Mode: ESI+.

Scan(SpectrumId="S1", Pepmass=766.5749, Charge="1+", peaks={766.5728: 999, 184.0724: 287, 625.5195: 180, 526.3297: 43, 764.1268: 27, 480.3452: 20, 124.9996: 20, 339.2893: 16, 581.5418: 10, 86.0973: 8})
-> Lipid: PC O-36:5 (C44H80NO7P, [M+H]+). RT = 6.4 min.
Peak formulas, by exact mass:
m/z 124.9996 C2H6O4P+
m/z 184.0724 C5H15NO4P+
m/z 339.2893 C21H39O3+
m/z 480.3452 C24H51NO6P+
m/z 526.3297 C28H49NO6P+
m/z 625.5195 C41H69O4+
m/z 766.5728 C44H81NO7P+ precursor

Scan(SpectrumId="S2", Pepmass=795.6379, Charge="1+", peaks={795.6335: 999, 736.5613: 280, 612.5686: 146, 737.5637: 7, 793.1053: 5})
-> Likely formula C44H89N2O6P ([M+Na]+, ion C44H89N2NaO6P+). Class: Sphingolipids. RT = 7.4 min.
Peak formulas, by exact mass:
m/z 736.5613 C41H80NNaO6P+ loss of C3H9N
m/z 795.6335 C44H89N2NaO6P+ precursor

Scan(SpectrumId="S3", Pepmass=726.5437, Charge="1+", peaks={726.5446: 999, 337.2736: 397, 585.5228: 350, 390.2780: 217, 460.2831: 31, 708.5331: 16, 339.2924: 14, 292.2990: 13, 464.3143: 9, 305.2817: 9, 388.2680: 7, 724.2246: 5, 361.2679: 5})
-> [M+H]+ of PE O-36:4, C41H76NO7P. RT = 6.7 min.
Peak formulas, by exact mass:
m/z 337.2736 C21H37O3+
m/z 460.2831 C23H43NO6P+
m/z 585.5228 C39H69O3+
m/z 726.5446 C41H77NO7P+ precursor

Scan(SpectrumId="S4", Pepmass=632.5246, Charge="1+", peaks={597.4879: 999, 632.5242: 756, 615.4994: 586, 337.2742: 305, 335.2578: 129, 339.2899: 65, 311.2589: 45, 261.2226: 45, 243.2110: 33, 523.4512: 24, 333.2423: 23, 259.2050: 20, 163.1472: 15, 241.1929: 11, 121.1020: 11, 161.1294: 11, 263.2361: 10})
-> Lipid: DG 18:2_18:3 (C39H66O5, [M+NH4]+). RT = 7.0 min.
Peak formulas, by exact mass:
m/z 311.2589 C19H35O3+
m/z 335.2578 C21H35O3+
m/z 337.2742 C21H37O3+
m/z 339.2899 C21H39O3+
m/z 597.4879 C39H65O4+ loss of H2O + NH3
m/z 615.4994 C39H67O5+ loss of NH3
m/z 632.5242 C39H70NO5+ precursor

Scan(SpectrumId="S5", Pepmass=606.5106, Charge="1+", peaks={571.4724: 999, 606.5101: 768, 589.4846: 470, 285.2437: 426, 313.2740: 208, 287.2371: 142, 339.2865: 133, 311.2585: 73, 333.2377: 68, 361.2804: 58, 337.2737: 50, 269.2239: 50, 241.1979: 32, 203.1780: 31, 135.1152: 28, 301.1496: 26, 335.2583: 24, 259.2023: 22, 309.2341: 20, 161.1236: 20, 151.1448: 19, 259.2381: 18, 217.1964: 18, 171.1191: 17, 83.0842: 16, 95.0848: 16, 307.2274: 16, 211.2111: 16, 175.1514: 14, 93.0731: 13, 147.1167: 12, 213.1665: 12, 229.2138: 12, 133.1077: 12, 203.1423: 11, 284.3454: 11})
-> Composition C37H68NO5+; not identified further. RT = 6.9 min.
Peak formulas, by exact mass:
m/z 285.2437 C20H31N+•
m/z 287.2371 C20H31O+
m/z 311.2585 C19H35O3+
m/z 313.2740 C19H37O3+
m/z 337.2737 C21H37O3+
m/z 571.4724 C37H63O4+ loss of H2O + NH3
m/z 589.4846 C37H65O5+ loss of NH3
m/z 606.5101 C37H68NO5+ precursor

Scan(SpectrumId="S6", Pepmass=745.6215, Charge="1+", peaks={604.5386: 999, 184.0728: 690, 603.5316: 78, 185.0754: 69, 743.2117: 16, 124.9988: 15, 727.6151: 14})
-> sphingomyelin; SM 37:1;O2; C42H85N2O6P; [M+H]+. RT = 6.8 min.
Peak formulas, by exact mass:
m/z 184.0728 C5H15NO4P+
m/z 604.5386 C35H75NO4P+

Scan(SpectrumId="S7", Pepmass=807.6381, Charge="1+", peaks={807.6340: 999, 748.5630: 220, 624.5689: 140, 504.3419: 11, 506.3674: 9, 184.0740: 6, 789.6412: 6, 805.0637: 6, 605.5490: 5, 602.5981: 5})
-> [M+Na]+ of SM 40:2;O2, C45H89N2O6P. RT = 7.1 min.
Peak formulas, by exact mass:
m/z 748.5630 C42H80NNaO6P+ loss of C3H9N
m/z 807.6340 C45H89N2NaO6P+ precursor

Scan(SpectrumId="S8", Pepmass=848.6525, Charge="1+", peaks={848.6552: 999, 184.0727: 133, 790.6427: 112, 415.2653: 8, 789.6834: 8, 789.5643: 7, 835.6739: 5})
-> [M+H]+ of PC O-42:6, C50H90NO7P (rule-based lipid annotation). RT = 7.6 min.
Peak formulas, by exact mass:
m/z 184.0727 C5H15NO4P+
m/z 790.6427 C48H89NO5P+ loss of C2H2O2
m/z 848.6552 C50H91NO7P+ precursor

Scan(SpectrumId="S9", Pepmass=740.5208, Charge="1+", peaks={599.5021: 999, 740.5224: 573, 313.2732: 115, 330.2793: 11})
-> Composition C41H75NO8P+; not identified further. Class: Glycerophospholipids. RT = 6.3 min.
Peak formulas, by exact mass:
m/z 313.2732 C19H37O3+
m/z 599.5021 C39H67O4+
m/z 740.5224 C41H75NO8P+ precursor

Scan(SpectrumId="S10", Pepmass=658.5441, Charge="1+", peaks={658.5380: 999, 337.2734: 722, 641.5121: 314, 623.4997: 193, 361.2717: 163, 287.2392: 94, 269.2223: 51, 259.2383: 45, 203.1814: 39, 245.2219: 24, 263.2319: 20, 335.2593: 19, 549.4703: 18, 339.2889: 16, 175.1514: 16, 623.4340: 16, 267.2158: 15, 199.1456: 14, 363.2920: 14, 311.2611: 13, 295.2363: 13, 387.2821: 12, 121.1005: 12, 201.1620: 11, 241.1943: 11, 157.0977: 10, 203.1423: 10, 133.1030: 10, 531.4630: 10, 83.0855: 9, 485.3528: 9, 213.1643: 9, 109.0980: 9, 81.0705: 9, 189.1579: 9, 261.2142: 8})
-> [M+NH4]+ of DG 18:2_20:4, C41H68O5 (rule-based lipid annotation). RT = 7.2 min.
Peak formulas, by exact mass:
m/z 337.2734 C21H37O3+
m/z 361.2717 C23H37O3+
m/z 623.4997 C41H67O4+ loss of H2O + NH3
m/z 641.5121 C41H69O5+ loss of NH3
m/z 658.5380 C41H72NO5+ precursor

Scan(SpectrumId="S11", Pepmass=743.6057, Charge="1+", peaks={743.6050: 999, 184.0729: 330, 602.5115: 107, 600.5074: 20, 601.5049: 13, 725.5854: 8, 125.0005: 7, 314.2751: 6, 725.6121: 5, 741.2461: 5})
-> sphingomyelin; SM 37:2;O2; C42H83N2O6P; [M+H]+. Sum composition; the individual chains are not resolved. RT = 6.3 min.
Peak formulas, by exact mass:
m/z 184.0729 C5H15NO4P+
m/z 600.5074 C35H71NO4P+
m/z 743.6050 C42H84N2O6P+ precursor

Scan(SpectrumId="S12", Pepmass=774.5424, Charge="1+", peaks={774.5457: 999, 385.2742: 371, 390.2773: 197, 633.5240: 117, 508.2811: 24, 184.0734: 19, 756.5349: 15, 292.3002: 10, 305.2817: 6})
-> Composition C45H77NO7P+; not identified further. RT = 6.6 min.
Peak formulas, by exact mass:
m/z 184.0734 C5H15NO4P+
m/z 385.2742 C25H37O3+
m/z 508.2811 C27H43NO6P+
m/z 633.5240 C43H69O3+
m/z 756.5349 C45H75NO6P+ loss of H2O
m/z 774.5457 C45H77NO7P+ precursor

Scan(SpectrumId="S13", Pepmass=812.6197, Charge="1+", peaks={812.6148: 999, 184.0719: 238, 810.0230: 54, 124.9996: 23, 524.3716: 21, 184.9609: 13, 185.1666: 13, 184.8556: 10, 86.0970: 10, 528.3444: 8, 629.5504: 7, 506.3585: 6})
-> PC 38:3, C46H86NO8P, [M+H]+; phosphatidylcholine by its class-specific fragments. Only the total of carbons and double bonds is known. RT = 6.9 min.
Peak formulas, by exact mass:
m/z 86.0970 C5H12N+
m/z 124.9996 C2H6O4P+
m/z 184.0719 C5H15NO4P+
m/z 524.3716 C26H55NO7P+
m/z 812.6148 C46H87NO8P+ precursor

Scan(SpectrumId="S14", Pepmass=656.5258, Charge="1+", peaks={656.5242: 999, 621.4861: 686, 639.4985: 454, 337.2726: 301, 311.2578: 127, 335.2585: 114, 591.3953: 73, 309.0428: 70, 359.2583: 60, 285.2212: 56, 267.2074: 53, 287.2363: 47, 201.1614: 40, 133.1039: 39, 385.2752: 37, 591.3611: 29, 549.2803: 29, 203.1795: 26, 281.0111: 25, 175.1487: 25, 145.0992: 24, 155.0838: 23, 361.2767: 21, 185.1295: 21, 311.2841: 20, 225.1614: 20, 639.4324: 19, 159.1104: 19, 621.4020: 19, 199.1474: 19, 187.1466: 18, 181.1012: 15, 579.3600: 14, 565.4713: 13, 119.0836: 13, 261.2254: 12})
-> [M+NH4]+ of DG 38:7, C41H66O5 (rule-based lipid annotation). RT = 6.9 min.
Peak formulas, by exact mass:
m/z 285.2212 C20H29O+
m/z 287.2363 C20H31O+
m/z 311.2578 C19H35O3+
m/z 335.2585 C21H35O3+
m/z 337.2726 C21H37O3+
m/z 359.2583 C23H35O3+
m/z 621.4861 C41H65O4+ loss of H2O + NH3
m/z 639.4985 C41H67O5+ loss of NH3
m/z 656.5242 C41H70NO5+ precursor

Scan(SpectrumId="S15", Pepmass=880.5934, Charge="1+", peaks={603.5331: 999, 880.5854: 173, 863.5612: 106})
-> Likely formula C45H83O13P ([M+NH4]+, ion C45H87NO13P+). RT = 6.0 min.
Peak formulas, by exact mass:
m/z 603.5331 C39H71O4+
m/z 863.5612 C45H84O13P+ loss of NH3
m/z 880.5854 C45H87NO13P+ precursor

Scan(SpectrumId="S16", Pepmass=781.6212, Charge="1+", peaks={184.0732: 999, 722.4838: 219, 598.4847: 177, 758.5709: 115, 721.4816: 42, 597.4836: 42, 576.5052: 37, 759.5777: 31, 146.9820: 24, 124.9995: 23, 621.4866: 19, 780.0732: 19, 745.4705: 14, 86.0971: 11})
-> [M+H]+ of SM 40:4;O2, C45H85N2O6P. RT = 6.2 min.
Peak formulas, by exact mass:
m/z 184.0732 C5H15NO4P+

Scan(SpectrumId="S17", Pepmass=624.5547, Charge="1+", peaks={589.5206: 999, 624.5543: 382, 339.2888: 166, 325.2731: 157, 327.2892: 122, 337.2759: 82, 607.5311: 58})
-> Likely formula C38H70O5 ([M+NH4]+, ion C38H74NO5+). RT = 7.8 min.
Peak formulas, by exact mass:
m/z 325.2731 C20H37O3+
m/z 327.2892 C20H39O3+
m/z 339.2888 C21H39O3+
m/z 589.5206 C38H69O4+ loss of H2O + NH3
m/z 607.5311 C38H71O5+ loss of NH3
m/z 624.5543 C38H74NO5+ precursor

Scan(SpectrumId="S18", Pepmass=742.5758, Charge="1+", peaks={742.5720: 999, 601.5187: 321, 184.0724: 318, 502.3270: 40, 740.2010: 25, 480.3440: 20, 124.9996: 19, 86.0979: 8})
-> Level 3: PC O-34:3 | C42H80NO7P | [M+H]+. RT = 6.4 min.
Peak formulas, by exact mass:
m/z 124.9996 C2H6O4P+
m/z 184.0724 C5H15NO4P+
m/z 480.3440 C24H51NO6P+
m/z 502.3270 C26H49NO6P+
m/z 601.5187 C39H69O4+
m/z 742.5720 C42H81NO7P+ precursor

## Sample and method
Run type: pooled QC
Method: QTOF positive mode
Study: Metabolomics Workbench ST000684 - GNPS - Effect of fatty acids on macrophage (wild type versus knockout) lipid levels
